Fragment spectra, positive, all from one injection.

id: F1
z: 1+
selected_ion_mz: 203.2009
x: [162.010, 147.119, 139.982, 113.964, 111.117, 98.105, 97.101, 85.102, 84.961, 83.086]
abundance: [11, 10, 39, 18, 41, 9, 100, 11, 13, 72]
assignment: [null, null, null, null, "C8H15+ (C4H12O2 lost)", null, "C7H13+", "C6H13+", null, "C6H11+"]
ID: Likely formula C12H26O2 ([M+H]+, ion C12H27O2+). Likely class: Fatty Acyls. Confidence 0.99. Retention 4.2 min.

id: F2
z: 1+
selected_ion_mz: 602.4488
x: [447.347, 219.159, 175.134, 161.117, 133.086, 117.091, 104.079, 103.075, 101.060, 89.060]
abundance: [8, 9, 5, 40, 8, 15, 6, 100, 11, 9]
assignment: [null, "C11H23O4+", "C9H19O3+", "C8H17O3+", "C6H13O3+", "C6H13O2+", null, "C5H11O2+", "C5H9O2+", "C4H9O2+"]
ID: Likely formula C29H60O11 ([M+NH4]+, ion C29H64NO11+). Likely class: Organooxygen compounds. Confidence 0.97. Retention 4.2 min.
Chance of each structure for C29H60O11 [M+NH4]+: CC(O)COC(C)COC(C)COC(C)COC(C)COC(C)COC(C)COC(C)COC(C)COCCO (in silico) (0.12); CCOCC(O)COC(C)COC(C)COC(C)COC(C)COC(C)COC(C)COC(C)COC(C)CO (0.05); CC(CO)OCC(C)OCC(C)OCC(C)OCC(C)OCC(C)OCC(C)OCC(C)OCC(C)OCCO (in silico) (0.04); not listed (0.79)

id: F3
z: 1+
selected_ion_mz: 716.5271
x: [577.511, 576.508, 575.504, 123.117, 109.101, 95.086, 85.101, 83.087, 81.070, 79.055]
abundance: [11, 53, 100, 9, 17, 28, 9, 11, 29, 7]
assignment: [null, null, "C37H67O4+", "C9H15+", "C8H13+", "C7H11+", "C6H13+", "C6H11+", "C6H9+", "C6H7+"]
ID: phosphatidylethanolamine; PE 34:2; C39H74NO8P; [M+H]+. Retention 4.2 min.

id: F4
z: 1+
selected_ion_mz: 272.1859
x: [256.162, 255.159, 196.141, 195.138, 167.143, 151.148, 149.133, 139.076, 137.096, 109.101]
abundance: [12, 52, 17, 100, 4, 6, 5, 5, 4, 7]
assignment: [null, "C14H23O4+ (NH3 lost)", null, "C12H19O2+ (C2H7NO2 lost)", null, "C11H19+", "C11H17+", "C8H11O2+", null, "C8H13+"]
ID: Likely formula C14H22O4 ([M+NH4]+, ion C14H26NO4+). Confidence 0.99. Retention 4.2 min.
Chance of each structure for C14H22O4 [M+NH4]+: CCC1(C(C)C)OC(=O)C(=C(C)OC(C)=O)C1C (0.17); CC(C)(C)CC(C)(C)C1=CC(=O)OC1CC(=O)O (0.06); CCC1(CC)OC(=O)C(=C(C)OC(C)=O)C1(C)C (0.05); not listed (0.72)

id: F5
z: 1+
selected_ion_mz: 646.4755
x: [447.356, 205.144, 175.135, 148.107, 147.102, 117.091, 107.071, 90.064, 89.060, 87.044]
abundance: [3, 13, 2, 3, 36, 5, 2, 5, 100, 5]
assignment: [null, "C10H21O4+", null, null, "C7H15O3+", "C6H13O2+", null, null, "C4H9O2+", "C4H7O2+"]
ID: Likely formula C31H64O12 ([M+NH4]+, ion C31H68NO12+). Confidence 0.97. Retention 4.2 min.
Chance of each structure for C31H64O12 [M+NH4]+: CC(CO)OCC(C)OCC(C)OCC(C)OCC(C)OCC(C)OCC(C)OCC(C)OCC(C)OCCOCCO (in silico) (0.13); COCC(O)COC(C)COC(C)COC(C)COC(C)COC(C)COC(C)COC(C)COC(C)COC(C)CO (0.06); CC(O)COC(C)COC(C)COC(C)COC(C)COC(C)COC(C)COC(C)COC(C)COCCOCCO (in silico) (0.03); not listed (0.78)

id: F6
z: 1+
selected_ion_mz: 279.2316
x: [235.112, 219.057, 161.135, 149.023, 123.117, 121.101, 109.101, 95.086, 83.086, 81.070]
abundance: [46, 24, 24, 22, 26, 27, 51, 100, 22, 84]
assignment: [null, null, null, null, "C9H15+", "C9H13+", "C8H13+", "C7H11+", "C6H11+", "C6H9+"]
ID: Composition C18H31O2+; not identified further. Likely class: Fatty Acyls. Confidence 1.00. Retention 4.2 min.

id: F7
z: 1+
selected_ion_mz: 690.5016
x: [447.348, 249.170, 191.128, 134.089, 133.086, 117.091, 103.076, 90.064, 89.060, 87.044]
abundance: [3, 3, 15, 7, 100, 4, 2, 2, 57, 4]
assignment: [null, null, "C9H19O4+", null, "C6H13O3+", "C6H13O2+", null, null, "C4H9O2+", null]
ID: Likely formula C33H68O13 ([M+NH4]+, ion C33H72NO13+). Likely class: Organooxygen compounds. Confidence 0.91. Retention 4.2 min.

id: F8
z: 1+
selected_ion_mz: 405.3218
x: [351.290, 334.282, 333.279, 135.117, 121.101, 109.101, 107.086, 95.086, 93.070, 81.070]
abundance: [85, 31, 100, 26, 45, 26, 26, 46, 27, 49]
assignment: ["C22H39O3+ (3 H2O lost)", null, "C22H37O2+ (H8O4 lost)", "C10H15+", "C9H13+", "C8H13+", "C8H11+", "C7H11+", "C7H9+", "C6H9+"]
ID: Likely formula C22H44O6 ([M+H]+, ion C22H45O6+). Likely class: Fatty Acyls. Confidence 0.99. Retention 4.3 min.
Chance of each structure for C22H44O6 [M+H]+: CCCCCCCC(O)C(O)CCC(O)C(O)CCCCCCCCC(=O)O (in silico) (0.07); 3,5,10,14,15-pentahydroxy-12,16-dimethylicosan-2-one, CCCCC(C)C(O)C(O)CC(C)CC(O)CCCCC(O)CC(O)C(C)=O (0.07); 9,10,12,13-tetrahydroxydocosanoic acid, CCCCCCCCCC(O)C(O)CC(O)C(O)CCCCCCCC(=O)O (0.07); not listed (0.79)

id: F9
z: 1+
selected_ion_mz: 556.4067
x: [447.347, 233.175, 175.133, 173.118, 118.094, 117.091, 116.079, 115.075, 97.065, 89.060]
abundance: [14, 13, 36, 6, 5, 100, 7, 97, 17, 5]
assignment: [null, "C12H25O4+", "C9H19O3+", "C9H17O3+", null, "C6H13O2+", null, "C6H11O2+", "C6H9O+", "C4H9O2+"]
ID: Likely formula C27H54O10 ([M+NH4]+, ion C27H58NO10+). Confidence 0.96. Retention 4.3 min.

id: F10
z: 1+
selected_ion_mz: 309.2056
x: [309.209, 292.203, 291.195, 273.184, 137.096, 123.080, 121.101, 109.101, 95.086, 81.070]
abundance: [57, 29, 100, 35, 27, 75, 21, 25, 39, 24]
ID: Unassigned. Retention 4.3 min.

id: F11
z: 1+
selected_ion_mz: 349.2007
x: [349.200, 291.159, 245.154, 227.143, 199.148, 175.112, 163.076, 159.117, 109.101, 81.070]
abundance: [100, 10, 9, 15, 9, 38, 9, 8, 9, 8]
assignment: ["C20H29O5+ precursor", "C17H23O4+ (C3H6O lost)", "C16H21O2+", "C16H19O+", "C15H19+", "C12H15O+", "C10H11O2+", "C12H15+", "C8H13+", "C6H9+"]
ID: Likely formula C20H28O5 ([M+H]+, ion C20H29O5+). Confidence 0.92. Retention 4.3 min.

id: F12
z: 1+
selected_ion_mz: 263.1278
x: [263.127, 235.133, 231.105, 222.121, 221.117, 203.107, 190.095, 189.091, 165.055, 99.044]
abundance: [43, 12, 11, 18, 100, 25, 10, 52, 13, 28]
assignment: ["C15H19O4+ precursor", "C14H19O3+ (CO lost)", null, null, "C13H17O3+ (C2H2O lost)", "C13H15O2+ (C2H4O2 lost)", null, "C12H13O2+ (C3H6O2 lost)", "C9H9O3+ (C6H10O lost)", "C5H7O2+"]
ID: Composition C15H19O4+; not identified further. Confidence 1.00. Retention 4.3 min.

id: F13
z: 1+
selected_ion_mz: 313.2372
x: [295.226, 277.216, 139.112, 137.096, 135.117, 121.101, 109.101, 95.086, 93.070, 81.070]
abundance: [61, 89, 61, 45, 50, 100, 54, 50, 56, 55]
assignment: ["C18H31O3+ (H2O lost)", "C18H29O2+ (2 H2O lost)", "C9H15O+", "C9H13O+", "C10H15+", "C9H13+", "C8H13+", "C7H11+", "C7H9+", "C6H9+"]
ID: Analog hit: FA 18:2;O3 | [M+H-H2O]+ | delta +2.0157 | +H2. 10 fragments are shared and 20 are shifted. Ion formula C18H33O4+. Treat the relationship as a lead only. Retention 4.4 min.

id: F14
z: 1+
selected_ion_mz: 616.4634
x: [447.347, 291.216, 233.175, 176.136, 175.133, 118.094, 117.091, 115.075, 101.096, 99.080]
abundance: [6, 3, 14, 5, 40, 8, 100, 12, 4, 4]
assignment: [null, null, "C12H25O4+", null, "C9H19O3+", null, "C6H13O2+", "C6H11O2+", "C6H13O+", "C6H11O+"]
ID: [M+NH4]+ of C30H62O11: PPG (10), CC(O)COC(C)COC(C)COC(C)COC(C)COC(C)COC(C)COC(C)COC(C)COC(C)CO, or an isomer much like it. Confidence 0.95. Retention 4.4 min.
Chance of each structure for C30H62O11 [M+NH4]+: PPG (10), CC(O)COC(C)COC(C)COC(C)COC(C)COC(C)COC(C)COC(C)COC(C)COC(C)CO (0.48); CC(O)COC(C)COC(C)COC(C)COC(C)COCC(C)OCC(C)OCC(C)OCC(C)OCC(C)O (0.10); not listed (0.42)

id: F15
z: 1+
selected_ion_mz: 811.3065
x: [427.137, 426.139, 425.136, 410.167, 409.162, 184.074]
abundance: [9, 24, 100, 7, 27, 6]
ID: No confident match or formula. Retention 4.4 min.

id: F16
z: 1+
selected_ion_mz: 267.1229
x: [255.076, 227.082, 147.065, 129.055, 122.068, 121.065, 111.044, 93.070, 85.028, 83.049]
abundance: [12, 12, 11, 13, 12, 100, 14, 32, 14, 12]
assignment: [null, null, "C6H11O4+", "C6H9O3+", null, "C8H9O+", "C6H7O2+", "C7H9+", "C4H5O2+", "C5H7O+"]
ID: Composition C14H19O5+; not identified further. Confidence 0.99. Retention 4.4 min.

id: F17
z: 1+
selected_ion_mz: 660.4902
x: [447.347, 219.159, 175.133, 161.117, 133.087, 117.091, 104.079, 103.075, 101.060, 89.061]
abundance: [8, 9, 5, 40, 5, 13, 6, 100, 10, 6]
assignment: [null, "C11H23O4+", "C9H19O3+", "C8H17O3+", null, "C6H13O2+", null, "C5H11O2+", "C5H9O2+", "C4H9O2+"]
ID: Likely formula C32H66O12 ([M+NH4]+, ion C32H70NO12+). Likely class: Organooxygen compounds. Confidence 0.90. Retention 4.5 min.
Chance of each structure for C32H66O12 [M+NH4]+: CC(O)COC(C)COC(C)COC(C)COC(C)COC(C)COC(C)COC(C)COC(C)COC(C)COCCO (in silico) (0.08); CC(CO)OCC(C)OCC(C)OCC(C)OCC(C)OCC(C)OCC(C)OCC(C)OCC(C)OCC(C)OCCO (in silico) (0.04); CCOCC(O)COC(C)COC(C)COC(C)COC(C)COC(C)COC(C)COC(C)COC(C)COC(C)CO (0.04); COCCOCCOC(C)COC(C)COC(C)COC(C)COC(C)COC(C)COC(C)COC(C)COCCOC (in silico) (0.03); not listed (0.81)

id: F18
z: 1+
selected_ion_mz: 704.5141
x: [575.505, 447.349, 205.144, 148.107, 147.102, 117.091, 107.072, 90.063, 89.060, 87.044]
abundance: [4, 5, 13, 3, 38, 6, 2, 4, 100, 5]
assignment: [null, null, "C10H21O4+", null, "C7H15O3+", "C6H13O2+", null, null, "C4H9O2+", "C4H7O2+"]
ID: Likely formula C34H70O13 ([M+NH4]+, ion C34H74NO13+). Likely class: Organooxygen compounds. Confidence 0.95. Retention 4.5 min.

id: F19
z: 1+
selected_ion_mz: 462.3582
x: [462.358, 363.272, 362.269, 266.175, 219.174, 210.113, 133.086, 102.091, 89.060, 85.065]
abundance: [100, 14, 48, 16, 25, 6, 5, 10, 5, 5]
assignment: ["C28H48NO4+ precursor", null, "C22H36NO3+", "C15H24NO3+", "C15H23O+", "C11H16NO3+", null, "C5H12NO+", null, "C5H9O+"]
ID: Likely formula C28H47NO4 ([M+H]+, ion C28H48NO4+). Confidence 0.91. Retention 4.5 min.
Chance of each structure for C28H47NO4 [M+H]+: CC(C)(C)c1cc(CCC(=O)OCCN2C(C)(C)CC(O)CC2(C)C)cc(C(C)(C)C)c1O (in silico) (0.21); CC(C)(C)c1cc(CCC(=O)OC2CC(C)(C)N(CCO)C(C)(C)C2)cc(C(C)(C)C)c1O (0.04); CCCCc1cc(CCC(=O)OCCN2C(C)(C)CC(O)CC2(C)C)cc(CCCC)c1O (0.04); not listed (0.71)

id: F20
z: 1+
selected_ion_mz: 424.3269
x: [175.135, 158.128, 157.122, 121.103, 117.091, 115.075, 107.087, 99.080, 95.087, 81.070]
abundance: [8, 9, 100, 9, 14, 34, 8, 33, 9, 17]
assignment: [null, null, "C9H17O2+", null, "C6H13O2+", "C6H11O2+", null, "C6H11O+", "C7H11+", "C6H9+"]
ID: Likely formula C21H42O7 ([M+NH4]+, ion C21H46NO7+). Likely class: Organooxygen compounds. Confidence 0.95. Retention 4.5 min.
Chance of each structure for C21H42O7 [M+NH4]+: C=CCOCC(C)OCC(C)OCC(C)OCC(C)OCC(C)OCC(C)O (0.41); not listed (0.59)

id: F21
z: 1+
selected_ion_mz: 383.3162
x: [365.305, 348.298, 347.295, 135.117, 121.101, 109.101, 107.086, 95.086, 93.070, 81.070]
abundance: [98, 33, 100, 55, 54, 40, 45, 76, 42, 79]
assignment: ["C23H41O3+ (H2O lost)", null, "C23H39O2+ (2 H2O lost)", "C10H15+", "C9H13+", "C8H13+", "C8H11+", "C7H11+", "C7H9+", "C6H9+"]
ID: Likely formula C23H42O4 ([M+H]+, ion C23H43O4+). Confidence 0.88. Retention 4.5 min.

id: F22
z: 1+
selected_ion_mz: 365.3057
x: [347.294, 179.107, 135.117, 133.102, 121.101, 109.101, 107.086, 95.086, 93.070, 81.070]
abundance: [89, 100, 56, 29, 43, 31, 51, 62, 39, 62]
assignment: ["C23H39O2+ (H2O lost)", "C11H15O2+", "C10H15+", "C10H13+", "C9H13+", "C8H13+", "C8H11+", "C7H11+", "C7H9+", "C6H9+"]
ID: Composition C23H41O3+; not identified further. Confidence 1.00. Retention 4.5 min.

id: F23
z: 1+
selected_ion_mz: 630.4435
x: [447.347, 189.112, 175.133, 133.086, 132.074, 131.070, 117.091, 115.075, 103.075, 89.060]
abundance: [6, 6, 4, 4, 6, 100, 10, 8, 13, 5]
assignment: [null, "C9H17O4+", "C9H19O3+", "C6H13O3+", null, "C6H11O3+", "C6H13O2+", "C6H11O2+", "C5H11O2+", "C4H9O2+"]
ID: Likely formula C30H60O12 ([M+NH4]+, ion C30H64NO12+). Confidence 0.95. Retention 4.5 min.
Chance of each structure for C30H60O12 [M+NH4]+: CC(O)COC(C)COC(C)COC(C)COC(C)COC(C)COC(C)COC(C)COC(C)COC(C)C(=O)O (in silico) (0.09); CC(O)COC(C)COC(C)COC(C)COC(C)COC(C)COC(C)COC(C)COC(C)COCCC(=O)O (0.06); not listed (0.85)

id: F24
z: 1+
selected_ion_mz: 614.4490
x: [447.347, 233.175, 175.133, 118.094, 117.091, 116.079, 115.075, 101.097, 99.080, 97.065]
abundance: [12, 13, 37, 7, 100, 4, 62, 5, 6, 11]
assignment: [null, "C12H25O4+", "C9H19O3+", null, "C6H13O2+", null, "C6H11O2+", null, "C6H11O+", "C6H9O+"]
ID: Likely formula C30H60O11 ([M+NH4]+, ion C30H64NO11+). Confidence 0.94. Retention 4.6 min.
Chance of each structure for C30H60O11 [M+NH4]+: CC(O)COC(C)COC(C)COC(C)COC(C)COC(C)COC(C)COC(C)COC(C)COCC1CO1 (in silico) (0.14); CC(CO)OCC(C)OCC(C)OCC(C)OCC(C)OCC(C)OCC(C)OCC(C)OCC(C)OCC1CO1 (in silico) (0.03); not listed (0.83)

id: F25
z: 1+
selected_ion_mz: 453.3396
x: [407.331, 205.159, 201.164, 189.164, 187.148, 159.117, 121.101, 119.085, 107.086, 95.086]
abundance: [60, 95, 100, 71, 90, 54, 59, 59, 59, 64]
assignment: ["C29H43O+ (CH2O2 lost)", "C14H21O+", "C15H21+", "C14H21+", "C14H19+", "C12H15+", "C9H13+", "C9H11+", "C8H11+", "C7H11+"]
ID: Composition C30H45O3+; not identified further. Likely class: Prenol lipids. Confidence 1.00. Retention 4.6 min.

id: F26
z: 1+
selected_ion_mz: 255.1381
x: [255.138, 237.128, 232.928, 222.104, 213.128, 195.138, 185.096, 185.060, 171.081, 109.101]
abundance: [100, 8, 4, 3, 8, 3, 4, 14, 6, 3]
assignment: ["C17H19O2+ precursor", "C17H17O+ (H2O lost)", null, "C16H14O+•", "C15H17O+ (C2H2O lost)", null, "C13H13O+ (C4H6O lost)", "C12H9O2+ (C5H10 lost)", "C12H11O+ (C5H8O lost)", "C8H13+"]
ID: Best ion formula, uncertain: C17H19O2+. Confidence 0.81. Retention 4.6 min.

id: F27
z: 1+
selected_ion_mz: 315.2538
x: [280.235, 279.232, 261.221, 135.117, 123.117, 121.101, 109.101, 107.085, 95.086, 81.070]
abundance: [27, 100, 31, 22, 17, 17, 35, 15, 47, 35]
assignment: [null, "C18H31O2+ (2 H2O lost)", "C18H29O+ (3 H2O lost)", "C10H15+", "C9H15+", "C9H13+", "C8H13+", "C8H11+", "C7H11+", "C6H9+"]
ID: Likely formula C18H34O4 ([M+H]+, ion C18H35O4+). Confidence 0.80. Retention 4.7 min.
Chance of each structure for C18H34O4 [M+H]+: 18-hydroxy-(9,10)-epoxy-octadecanoate, O=C(O)CCCCCCCC1OC1CCCCCCCCO (0.10); not listed (0.90)

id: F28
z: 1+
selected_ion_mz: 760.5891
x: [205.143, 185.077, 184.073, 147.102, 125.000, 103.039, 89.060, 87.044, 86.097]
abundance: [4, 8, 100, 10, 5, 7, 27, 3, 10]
assignment: [null, null, "C5H15NO4P+", "C7H15O3+", "C2H6O4P+", "C4H7O3+", null, null, "C5H12N+"]
ID: [M+H]+ of PC 34:1, C42H82NO8P (rule-based lipid annotation). Retention 4.7 min.

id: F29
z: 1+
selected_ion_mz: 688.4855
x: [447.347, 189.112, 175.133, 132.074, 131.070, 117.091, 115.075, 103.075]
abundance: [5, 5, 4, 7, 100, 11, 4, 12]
assignment: [null, "C9H17O4+", null, null, "C6H11O3+", "C6H13O2+", null, "C5H11O2+"]
ID: Likely formula C33H66O13 ([M+NH4]+, ion C33H70NO13+). Confidence 0.97. Retention 4.7 min.
Chance of each structure for C33H66O13 [M+NH4]+: CC(O)COC(C)COC(C)COC(C)COC(C)COC(C)COC(C)COC(C)COC(C)COC(C)COC(C)C(=O)O (in silico) (0.12); CC(O)COC(C)COC(C)COC(C)COC(C)COC(C)COC(C)COC(C)COC(C)COC(C)COCCC(=O)O (0.06); not listed (0.82)

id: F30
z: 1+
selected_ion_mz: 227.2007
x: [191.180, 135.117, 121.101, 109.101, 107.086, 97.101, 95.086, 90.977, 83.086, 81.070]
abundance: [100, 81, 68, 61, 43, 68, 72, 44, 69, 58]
assignment: ["C14H23+ (2 H2O lost)", null, "C9H13+", "C8H13+", "C8H11+", "C7H13+", "C7H11+", null, "C6H11+", "C6H9+"]
ID: Likely formula C14H26O2 ([M+H]+, ion C14H27O2+). Confidence 0.95. Retention 4.7 min.
Chance of each structure: delta-Tetradecalactone, CCCCCCCCCC1CCCC(=O)O1 as [M+H]+ (0.25); gamma-Tetradecalactone, CCCCCCCCCCC1CCC(=O)O1 as [M+H]+ (0.07); hydroxytetradecanoate, CCCCCCCCCCCC(O)CC(=O)O as [M+H-H2O]+ (0.06); not listed (0.62)

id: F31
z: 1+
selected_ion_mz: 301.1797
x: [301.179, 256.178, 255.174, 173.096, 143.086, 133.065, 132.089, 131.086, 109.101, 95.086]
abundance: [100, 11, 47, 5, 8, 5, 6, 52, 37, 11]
assignment: ["C19H25O3+ precursor", null, "C18H23O+ (CH2O2 lost)", "C12H13O+", "C11H11+", "C9H9O+", null, "C10H11+", "C8H13+", "C7H11+"]
ID: Composition C19H25O3+; not identified further. Likely class: Prenol lipids. Confidence 1.00. Retention 4.8 min.

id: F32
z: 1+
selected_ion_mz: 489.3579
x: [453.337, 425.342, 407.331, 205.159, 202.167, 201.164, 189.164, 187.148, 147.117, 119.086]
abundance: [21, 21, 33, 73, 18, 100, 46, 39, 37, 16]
assignment: ["C30H45O3+ (2 H2O lost)", "C29H45O2+ (CH2O2 + H2O lost)", "C29H43O+ (CH6O4 lost)", "C14H21O+", null, "C15H21+", "C14H21+", "C14H19+", "C11H15+", "C9H11+"]
ID: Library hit: euscaphic acid; C30H48O5; [M+H]+; CC1CCC2(C(=O)O)CCC3(C)C(=CCC4C5(C)CC(O)C(O)C(C)(C)C5CCC43C)C2C1(C)O. Ambiguous: arjunic acid (CC1(C)CCC2(C(=O)O)CCC3(C)C(=CCC4C5(C)CC(O)C(O)C(C)(C)C5CCC43C)C2C1O) fits too. Retention 4.8 min.

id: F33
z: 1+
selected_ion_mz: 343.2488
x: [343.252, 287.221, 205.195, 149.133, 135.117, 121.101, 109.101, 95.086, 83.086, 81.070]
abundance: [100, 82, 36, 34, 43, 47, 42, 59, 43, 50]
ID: No annotation. Retention 4.8 min.

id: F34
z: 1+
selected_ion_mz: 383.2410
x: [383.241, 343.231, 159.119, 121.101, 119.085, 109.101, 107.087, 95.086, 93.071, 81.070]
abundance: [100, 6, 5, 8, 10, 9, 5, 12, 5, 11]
assignment: ["C19H36NaO6+ precursor", null, null, "C9H13+", "C9H11+", "C8H13+", null, "C7H11+", "C7H9+", "C6H9+"]
ID: Composition C19H36NaO6+; not identified further. Another ion of the same compound would help confirm this. Confidence 0.92. Retention 4.8 min.

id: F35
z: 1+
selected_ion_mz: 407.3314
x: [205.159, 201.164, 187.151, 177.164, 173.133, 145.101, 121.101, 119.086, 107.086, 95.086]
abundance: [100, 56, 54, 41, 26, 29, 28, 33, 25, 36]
assignment: ["C14H21O+", "C15H21+", null, "C13H21+", "C13H17+", "C11H13+", "C9H13+", "C9H11+", "C8H11+", "C7H11+"]
ID: Composition C29H43O+; not identified further. Confidence 0.97. Retention 4.8 min.

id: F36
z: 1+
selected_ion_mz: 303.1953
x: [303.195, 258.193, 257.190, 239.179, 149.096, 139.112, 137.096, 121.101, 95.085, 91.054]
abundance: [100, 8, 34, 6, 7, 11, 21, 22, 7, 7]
assignment: ["C19H27O3+ precursor", null, "C18H25O+ (CH2O2 lost)", "C18H23+ (CH2O2 + H2O lost)", "C10H13O+", "C9H15O+", "C9H13O+", "C9H13+", "C7H11+", "C7H7+"]
ID: Composition C19H27O3+; not identified further. Likely class: Prenol lipids. Confidence 1.00. Retention 4.8 min.

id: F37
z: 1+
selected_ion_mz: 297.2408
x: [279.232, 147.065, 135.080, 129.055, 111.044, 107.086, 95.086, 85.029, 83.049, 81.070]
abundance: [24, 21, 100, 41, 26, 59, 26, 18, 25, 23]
assignment: ["C18H31O2+ (H2O lost)", null, "C9H11O+", "C6H9O3+", "C6H7O2+", "C8H11+", "C7H11+", "C4H5O2+", "C5H7O+", "C6H9+"]
ID: Composition C18H33O3+; not identified further. Confidence 0.92. Retention 4.8 min.

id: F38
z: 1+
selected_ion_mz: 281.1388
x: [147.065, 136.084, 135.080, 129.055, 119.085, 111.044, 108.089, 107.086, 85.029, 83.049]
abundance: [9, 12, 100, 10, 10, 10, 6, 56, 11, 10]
assignment: ["C6H11O4+", null, "C9H11O+", "C6H9O3+", "C9H11+", "C6H7O2+", null, "C8H11+", "C4H5O2+", "C5H7O+"]
ID: Composition C15H21O5+; not identified further. Confidence 0.99. Retention 4.8 min.
Chance of each structure for C15H22O6 [M+H-H2O]+: Cc1ccc(C2OC(CO)C(O)C(C(O)CO)O2)cc1C (0.09); Cc1ccc(C2OCC(O)C(C(O)C(O)CO)O2)c(C)c1 (0.05); not listed (0.86)

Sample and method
Organism: Zea mays
Instrument: Q-Exactive
Preparation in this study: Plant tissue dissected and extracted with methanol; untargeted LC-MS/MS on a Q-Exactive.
Run details: extract: methanol; treatment: untreated control; material: corn plant tissue
Title: Corn-Bacillus Interaction V
MassIVE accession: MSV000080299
